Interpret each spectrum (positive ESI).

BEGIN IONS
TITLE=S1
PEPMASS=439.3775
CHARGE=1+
439.378 999 C27H51O4+ (precursor)
183.174 101 C12H23O+
95.086 68 C7H11+
85.101 38 C6H13+
83.086 19 C6H11+
109.100 18 C8H13+
98.984 16
81.069 13 C6H9+
123.116 9 C9H15+
184.176 9
END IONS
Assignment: Composition C27H51O4+; not identified further. Likely class: Glycerolipids. Possibly formed in the source. Confidence 0.99. Retention 9.0 min.

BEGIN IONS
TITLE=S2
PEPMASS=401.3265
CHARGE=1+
257.210 999 C15H29O3+
201.147 813 C11H21O3+
383.317 765 C23H43O4+ (H2O lost)
183.173 189 C12H23O+
384.315 165
258.211 134
127.112 122 C8H15O+
202.151 114
229.176 58
85.102 57 C6H13+
END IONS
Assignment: Likely formula C23H44O5 ([M+H]+, ion C23H45O5+). Likely class: Glycerolipids. Confidence 0.98. Retention 8.1 min.

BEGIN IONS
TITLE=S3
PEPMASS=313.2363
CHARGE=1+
295.225 999 C18H31O3+ (H2O lost)
277.215 487 C18H29O2+ (2 H2O lost)
313.236 195 C18H33O4+ (precursor)
121.101 179 C9H13+
139.111 171 C9H15O+
296.231 164
95.084 139
81.071 111 C6H9+
141.124 111
107.084 107
END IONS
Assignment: Composition C18H33O4+; not identified further. Confidence 1.00. Retention 5.5 min.

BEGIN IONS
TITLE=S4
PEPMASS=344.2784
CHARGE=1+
277.217 999 C18H29O2+ (CH9NO2 lost)
113.096 752 C7H13O+
295.225 694 C18H31O3+ (CH7NO lost)
121.100 631 C9H13+
95.084 534 C7H11+
139.110 450 C9H15O+
165.126 433 C11H17O+
291.231 400 C19H31O2+ (2 H2O + NH3 lost)
217.144 393 C11H21O4+
81.070 342 C6H9+
END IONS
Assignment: Likely formula C19H34O4 ([M+NH4]+, ion C19H38NO4+). Confidence 0.94. Retention 6.4 min.

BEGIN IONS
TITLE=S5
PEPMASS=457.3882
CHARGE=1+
257.211 999 C15H29O3+
439.378 224 C27H51O4+ (H2O lost)
258.214 174
183.173 106 C12H23O+
440.389 91
109.101 58 C8H13+
259.226 54 C15H31O3+
201.185 41 C12H25O2+
285.241 34
286.250 26
END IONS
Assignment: Likely formula C27H52O5 ([M+H]+, ion C27H53O5+). Likely class: Glycerolipids. Confidence 0.96. Retention 9.0 min.

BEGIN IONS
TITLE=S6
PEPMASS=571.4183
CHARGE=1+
297.203 999 C15H30NaO4+
298.207 153
294.195 102
431.304 37
203.111 36
294.698 32
431.806 24
END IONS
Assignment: Composition C30H60NaO8+; not identified further. Likely class: Glycerolipids. Confidence 0.98. Retention 5.7 min.

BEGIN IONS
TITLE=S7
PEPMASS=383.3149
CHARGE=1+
383.314 999 C23H43O4+ (precursor)
127.111 131 C8H15O+
183.173 77 C12H23O+
85.100 41 C6H13+
109.101 34 C8H13+
95.086 28 C7H11+
123.117 15 C9H15+
81.067 11
83.084 9
338.340 8
END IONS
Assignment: Tentative composition C23H43O4+. Retention 8.0 min.

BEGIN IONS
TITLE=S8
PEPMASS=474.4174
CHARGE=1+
257.212 999 C15H29O3+
98.983 750
307.107 339
439.380 309
251.046 295
472.332 214
471.327 195
431.354 179
419.236 168
363.175 144
END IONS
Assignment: [M+NH4]+ of DG 12:0_12:0, C27H52O5 (rule-based lipid annotation). The spectrum gives chain length, not branching or attachment site. Retention 9.0 min.

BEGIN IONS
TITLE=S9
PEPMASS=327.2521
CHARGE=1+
277.214 999 C18H29O2+ (CH6O2 lost)
295.224 878
309.243 753 C19H33O3+ (H2O lost)
113.095 570 C7H13O+
139.111 398 C9H15O+
278.217 336
141.126 304 C9H17O+
95.086 285 C7H11+
81.068 273
296.232 273
END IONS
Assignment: Likely formula C19H34O4 ([M+H]+, ion C19H35O4+). Likely class: Fatty Acyls. Confidence 0.93. Retention 6.4 min.

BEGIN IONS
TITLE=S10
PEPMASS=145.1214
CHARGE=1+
145.121 999 C8H17O2+ (precursor)
89.059 495
103.075 217 C5H11O2+ (C3H6 lost)
83.048 86 C5H7O+ (C3H10O lost)
87.044 54 C4H7O2+ (C4H10 lost)
101.060 44 C5H9O2+ (C3H8 lost)
75.044 42 C3H7O2+ (C5H10 lost)
125.096 31
97.063 26
83.084 25 C6H11+ (C2H6O2 lost)
END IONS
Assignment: Likely formula C8H16O2 ([M+H]+, ion C8H17O2+). Likely class: Fatty Acyls. Confidence 0.97. Retention 4.6 min.
Ranked candidates for C8H16O2 [M+H]+: octanoate, CCCCCCCC(=O)O, p=23%; 6-Methylheptanoic acid, CC(C)CCCCC(=O)O, p=5%; Methyl heptanoate, CCCCCCC(=O)OC, p=4%; not listed, p=68%

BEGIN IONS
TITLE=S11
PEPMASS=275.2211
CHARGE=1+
183.174 999 C12H23O+ (C3H8O3 lost)
257.211 672 C15H29O3+ (H2O lost)
95.085 274 C7H11+
109.100 200 C8H13+
85.100 187 C6H13+
258.213 165
81.070 111 C6H9+
184.176 107
201.183 97
83.085 68 C6H11+
END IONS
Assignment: Lipid MG 12:0 (C15H30O4, [M+H]+); chains and positions are not fixed. Confidence 0.91. Retention 5.7 min.

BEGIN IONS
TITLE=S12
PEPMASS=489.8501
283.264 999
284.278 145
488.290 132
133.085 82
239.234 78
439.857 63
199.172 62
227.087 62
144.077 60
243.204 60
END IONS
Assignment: Unknown. Retention 7.3 min.

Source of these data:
Source: Homo sapiens
MS platform: maXis
Study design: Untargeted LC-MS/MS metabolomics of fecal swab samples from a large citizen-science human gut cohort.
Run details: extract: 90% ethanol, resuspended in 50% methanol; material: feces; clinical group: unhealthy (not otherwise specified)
Project: AmericanGut3K dataset
Keywords: Fecal
